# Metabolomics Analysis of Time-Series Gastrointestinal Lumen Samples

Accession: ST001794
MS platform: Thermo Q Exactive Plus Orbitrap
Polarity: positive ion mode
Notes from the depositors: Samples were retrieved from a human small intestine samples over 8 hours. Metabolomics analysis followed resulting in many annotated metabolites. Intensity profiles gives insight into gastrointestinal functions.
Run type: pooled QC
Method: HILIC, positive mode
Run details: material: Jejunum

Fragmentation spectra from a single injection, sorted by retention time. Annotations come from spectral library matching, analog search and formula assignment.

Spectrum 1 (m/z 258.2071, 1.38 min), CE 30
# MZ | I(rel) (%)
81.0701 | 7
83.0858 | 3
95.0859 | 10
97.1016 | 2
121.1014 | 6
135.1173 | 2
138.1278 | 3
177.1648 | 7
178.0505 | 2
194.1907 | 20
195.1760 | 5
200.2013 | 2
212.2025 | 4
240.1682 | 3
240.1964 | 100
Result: C14H28NO3+; most likely C14H27NO3 as [M+H]+. No structure assigned. Likely class: Fatty Acyls.
Structure candidates for C14H27NO3 [M+H]+, most likely first: 0.12 14-amino-14-oxotetradecanoic acid, NC(=O)CCCCCCCCCCCCC(=O)O (in silico) | 0.06 14-amino-7-oxotetradecanoic acid, NCCCCCCCC(=O)CCCCCC(=O)O | 0.82 other

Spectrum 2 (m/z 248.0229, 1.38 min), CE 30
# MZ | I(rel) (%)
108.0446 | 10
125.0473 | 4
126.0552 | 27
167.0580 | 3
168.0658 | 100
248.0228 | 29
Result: Ion formula C8H10NO6S+; adduct and structure open. Likely class: Organic sulfuric acids and derivatives.

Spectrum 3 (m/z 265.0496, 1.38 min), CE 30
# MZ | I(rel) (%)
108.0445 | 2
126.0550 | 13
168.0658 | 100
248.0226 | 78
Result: C8H13N2O6S+; most likely C8H9NO6S as [M+NH4]+. No structure assigned. Likely class: Organic sulfuric acids and derivatives.
Structure candidates for C8H9NO6S [M+NH4]+, most likely first: 0.17 (5-acetamido-2-hydroxyphenyl) hydrogen sulfate, CC(=O)Nc1ccc(O)c(OS(=O)(=O)O)c1 | 0.11 CC(=O)Nc1ccc(OS(=O)(=O)O)c(O)c1 (in silico) | 0.05 4-(acetylamino)-3-hydroxyphenyl hydrogen sulfate, CC(=O)Nc1ccc(OS(=O)(=O)O)cc1O | 0.67 other

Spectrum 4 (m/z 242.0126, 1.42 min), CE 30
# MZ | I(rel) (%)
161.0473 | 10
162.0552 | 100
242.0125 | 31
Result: C9H8NO5S+; most likely C9H7NO5S as [M+H]+. No structure assigned.
Structure candidates for C9H7NO5S [M+H]+, most likely first: 0.12 (8-hydroxyquinolin-5-yl) hydrogen sulfate, O=S(=O)(O)Oc1ccc(O)c2ncccc12 | 0.88 other

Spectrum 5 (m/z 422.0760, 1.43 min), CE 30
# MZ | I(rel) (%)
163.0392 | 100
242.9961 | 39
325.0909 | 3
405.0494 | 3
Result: C15H20NO11S+; most likely C15H16O11S as [M+NH4]+. No structure assigned.

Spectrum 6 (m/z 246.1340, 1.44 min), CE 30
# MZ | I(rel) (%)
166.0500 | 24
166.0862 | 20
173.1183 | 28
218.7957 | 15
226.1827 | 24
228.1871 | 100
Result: No annotation.

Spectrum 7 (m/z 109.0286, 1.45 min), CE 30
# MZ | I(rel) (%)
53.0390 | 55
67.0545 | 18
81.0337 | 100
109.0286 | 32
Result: Ion formula C6H5O2+; adduct and structure open.
Structure candidates, most likely first: 0.06 5-Hydroxymethyl-2-furancarboxaldehyde, O=Cc1ccc(CO)o1 as [M+H-H2O]+ | 0.05 Pyrogallol, Oc1cccc(O)c1O as [M+H-H2O]+ | 0.05 1,4-benzoquinone, O=C1C=CC(=O)C=C1 as [M+H]+ | 0.03 Hydroxyquinol, Oc1ccc(O)c(O)c1 as [M+H-H2O]+ | 0.81 other

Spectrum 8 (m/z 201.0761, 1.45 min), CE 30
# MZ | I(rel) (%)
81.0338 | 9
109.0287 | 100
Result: Ion formula C9H13O5+; adduct and structure open.
Structure candidates for C9H12O5 [M+H]+, most likely first: 0.35 [(2S,6R)-2-methoxy-5-oxo-2H-pyran-6-yl]methyl acetate, COC1C=CC(=O)C(COC(C)=O)O1 | 0.17 dimethyl (1R,2R)-4-oxocyclopentane-1,2-dicarboxylate, COC(=O)C1CC(=O)CC1C(=O)OC | 0.09 dimethyl 3,6-dihydro-2H-pyran-2,5-dicarboxylate, COC(=O)C1=CCC(C(=O)OC)OC1 | 0.39 other

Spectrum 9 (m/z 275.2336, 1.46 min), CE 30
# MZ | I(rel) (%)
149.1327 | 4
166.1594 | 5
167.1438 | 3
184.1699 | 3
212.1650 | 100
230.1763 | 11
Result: C14H31N2O3+; most likely C14H27NO3 as [M+NH4]+. No structure assigned.
Structure candidates for C14H27NO3 [M+NH4]+, most likely first: 0.25 12-(dimethylamino)-12-oxododecanoic acid, CN(C)C(=O)CCCCCCCCCCC(=O)O | 0.21 12-(ethylamino)-12-oxododecanoic acid, CCNC(=O)CCCCCCCCCCC(=O)O | 0.03 N-Lauroylglycine, CCCCCCCCCCCC(=O)NCC(=O)O | 0.51 other

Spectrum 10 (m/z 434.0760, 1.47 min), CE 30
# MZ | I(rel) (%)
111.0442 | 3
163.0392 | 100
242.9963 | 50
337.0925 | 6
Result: Ion formula C16H20NO11S+; adduct and structure open. Likely class: Cinnamic acids and derivatives.

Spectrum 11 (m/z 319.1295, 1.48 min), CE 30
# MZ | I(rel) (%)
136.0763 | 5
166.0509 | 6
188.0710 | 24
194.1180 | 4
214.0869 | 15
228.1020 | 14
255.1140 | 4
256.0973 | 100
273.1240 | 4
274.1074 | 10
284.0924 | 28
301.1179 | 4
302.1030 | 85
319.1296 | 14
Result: Ion formula C16H19N2O5+; adduct and structure open.

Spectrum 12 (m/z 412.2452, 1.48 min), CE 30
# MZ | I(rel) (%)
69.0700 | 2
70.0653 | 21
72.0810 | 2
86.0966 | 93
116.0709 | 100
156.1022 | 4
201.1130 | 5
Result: C20H34N3O6+; most likely C20H33N3O6 as [M+H]+. No structure assigned.

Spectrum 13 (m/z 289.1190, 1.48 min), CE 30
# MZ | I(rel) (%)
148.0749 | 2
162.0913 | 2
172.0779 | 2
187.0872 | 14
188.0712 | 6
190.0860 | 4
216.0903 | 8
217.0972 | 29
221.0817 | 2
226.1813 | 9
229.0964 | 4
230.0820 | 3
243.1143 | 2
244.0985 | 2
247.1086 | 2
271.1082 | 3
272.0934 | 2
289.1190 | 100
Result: Ion formula C15H17N2O4+; adduct and structure open.

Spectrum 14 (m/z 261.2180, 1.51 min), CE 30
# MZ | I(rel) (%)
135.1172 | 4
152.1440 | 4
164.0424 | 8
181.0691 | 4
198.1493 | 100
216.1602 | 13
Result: Ion formula C13H29N2O3+; adduct and structure open.

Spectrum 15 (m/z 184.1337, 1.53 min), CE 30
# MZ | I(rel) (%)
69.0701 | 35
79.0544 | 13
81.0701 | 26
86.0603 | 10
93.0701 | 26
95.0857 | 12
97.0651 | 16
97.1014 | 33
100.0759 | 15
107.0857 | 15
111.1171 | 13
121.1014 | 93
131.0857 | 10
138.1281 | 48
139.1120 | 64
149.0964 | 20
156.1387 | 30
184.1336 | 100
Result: Ion formula C10H18NO2+; adduct and structure open.

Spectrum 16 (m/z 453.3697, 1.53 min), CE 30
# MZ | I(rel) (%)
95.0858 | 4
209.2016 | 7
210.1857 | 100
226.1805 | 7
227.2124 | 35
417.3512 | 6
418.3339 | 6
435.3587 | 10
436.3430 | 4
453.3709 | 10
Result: Tentative composition C26H49N2O4+.

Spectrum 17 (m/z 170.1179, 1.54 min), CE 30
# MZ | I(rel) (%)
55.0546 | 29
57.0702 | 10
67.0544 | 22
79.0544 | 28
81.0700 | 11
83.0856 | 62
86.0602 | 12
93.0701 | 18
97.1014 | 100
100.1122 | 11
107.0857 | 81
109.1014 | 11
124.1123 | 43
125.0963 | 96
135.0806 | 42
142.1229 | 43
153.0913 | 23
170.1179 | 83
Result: Ion formula C9H16NO2+; adduct and structure open.

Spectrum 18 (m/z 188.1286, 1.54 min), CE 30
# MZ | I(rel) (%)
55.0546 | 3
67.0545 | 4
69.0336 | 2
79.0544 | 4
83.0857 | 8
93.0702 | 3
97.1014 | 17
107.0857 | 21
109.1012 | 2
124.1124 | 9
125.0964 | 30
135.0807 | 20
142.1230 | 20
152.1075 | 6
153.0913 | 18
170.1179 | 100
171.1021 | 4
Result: C9H18NO3+; most likely C9H17NO3 as [M+H]+. No structure assigned. Likely class: Fatty Acyls.
Structure candidates for C9H17NO3 [M+H]+, most likely first: 0.33 9-amino-9-oxononanoic acid, NC(=O)CCCCCCCC(=O)O | 0.07 8-amino-7-oxononanoic acid, CC(N)C(=O)CCCCCC(=O)O | 0.05 8-amino-2-methyl-8-oxooctanoic acid, CC(CCCCCC(N)=O)C(=O)O | 0.55 other

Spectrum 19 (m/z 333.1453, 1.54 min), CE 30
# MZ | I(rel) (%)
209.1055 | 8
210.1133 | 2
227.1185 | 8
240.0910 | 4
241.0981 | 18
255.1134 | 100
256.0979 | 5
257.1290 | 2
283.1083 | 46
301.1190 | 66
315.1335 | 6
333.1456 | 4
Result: C17H21N2O5+; most likely C17H20N2O5 as [M+H]+. No structure assigned.

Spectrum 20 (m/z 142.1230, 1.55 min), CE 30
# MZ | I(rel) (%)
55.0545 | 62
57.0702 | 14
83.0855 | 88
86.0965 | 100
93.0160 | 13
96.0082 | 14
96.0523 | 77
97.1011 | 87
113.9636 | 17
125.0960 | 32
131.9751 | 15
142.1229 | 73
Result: Ion formula C8H16NO+; adduct and structure open.

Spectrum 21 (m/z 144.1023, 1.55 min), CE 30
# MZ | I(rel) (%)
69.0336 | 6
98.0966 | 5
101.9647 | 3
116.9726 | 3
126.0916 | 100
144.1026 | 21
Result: Ion formula C7H14NO2+; adduct and structure open.

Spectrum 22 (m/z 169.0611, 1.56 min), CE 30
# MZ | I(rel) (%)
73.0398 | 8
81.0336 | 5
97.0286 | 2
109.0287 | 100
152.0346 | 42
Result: Ion formula C7H9N2O3+; adduct and structure open.

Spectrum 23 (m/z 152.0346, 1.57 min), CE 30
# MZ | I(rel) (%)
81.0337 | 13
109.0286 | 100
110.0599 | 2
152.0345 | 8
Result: Ion formula C7H6NO3+; adduct and structure open. Possibly formed in the source.

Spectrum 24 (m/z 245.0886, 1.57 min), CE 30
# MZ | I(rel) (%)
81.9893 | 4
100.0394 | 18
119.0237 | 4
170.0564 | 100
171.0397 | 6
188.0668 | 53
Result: C8H13N4O5+; most likely C8H12N4O5 as [M+H]+. No structure assigned.

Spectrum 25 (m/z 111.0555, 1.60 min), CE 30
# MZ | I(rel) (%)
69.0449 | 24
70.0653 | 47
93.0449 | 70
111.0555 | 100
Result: C5H7N2O+; most likely C5H6N2O as [M+H]+. No structure assigned. Likely class: Organooxygen compounds.
Structure candidates for C5H6N2O [M+H]+, most likely first: 0.16 1-(1H-imidazol-5-yl)ethanone, CC(=O)c1cnc[nH]1 | 0.84 other

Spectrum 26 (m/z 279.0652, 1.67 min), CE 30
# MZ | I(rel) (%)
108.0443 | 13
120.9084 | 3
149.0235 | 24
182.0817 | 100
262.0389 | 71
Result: C9H15N2O6S+; most likely C9H11NO6S as [M+NH4]+. No structure assigned. Likely class: Organic sulfuric acids and derivatives.
Structure candidates for C9H11NO6S [M+NH4]+, most likely first: 0.21 (4-acetamido-2-methoxyphenyl) hydrogen sulfate, COc1cc(NC(C)=O)ccc1OS(=O)(=O)O | 0.09 COc1ccc(NC(C)=O)cc1OS(=O)(=O)O (in silico) | 0.04 2-methoxyacetaminophen sulfate, COc1cc(OS(=O)(=O)O)ccc1NC(C)=O | 0.66 other

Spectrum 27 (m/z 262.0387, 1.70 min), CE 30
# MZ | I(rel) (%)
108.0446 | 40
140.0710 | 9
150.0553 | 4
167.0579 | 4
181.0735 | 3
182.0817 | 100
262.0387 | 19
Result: Ion formula C9H12NO6S+; adduct and structure open.

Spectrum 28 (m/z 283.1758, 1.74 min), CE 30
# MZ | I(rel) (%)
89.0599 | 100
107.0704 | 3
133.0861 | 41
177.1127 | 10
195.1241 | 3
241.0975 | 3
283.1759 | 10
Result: [M+H]+, C12H26O7, OCCOCCOCCOCCOCCOCCO, Hexaethylene glycol [level 2]

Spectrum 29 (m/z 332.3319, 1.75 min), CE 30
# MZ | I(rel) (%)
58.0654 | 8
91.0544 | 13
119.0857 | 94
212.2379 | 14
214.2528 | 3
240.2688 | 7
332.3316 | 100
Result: Ion formula C23H42N+; adduct and structure open. Likely class: Benzene and substituted derivatives.
